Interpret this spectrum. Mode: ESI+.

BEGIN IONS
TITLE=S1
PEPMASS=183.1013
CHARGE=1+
107.085 12 C8H11+
109.101 29 C8H13+
123.044 15 C7H7O2+
125.059 10 C7H9O2+
133.101 61
139.075 12 C8H11O2+
141.054 100 C7H9O3+
151.111 44
165.091 18 C10H13O2+
183.101 81 C10H15O3+ (precursor)
END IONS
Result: Likely formula C10H14O3 ([M+H]+, ion C10H15O3+). Retention 4.7 min.

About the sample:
Organism: Alternaria
Mass spectrometer: Q Exactive
Run details: extract: ethyl acetate; time: 3 weeks; method: C18 reverse phase, positive ESI, Q Exactive; material: fungal culture extract
Dataset: Chemical and Genetic Fungal Diversity
Repository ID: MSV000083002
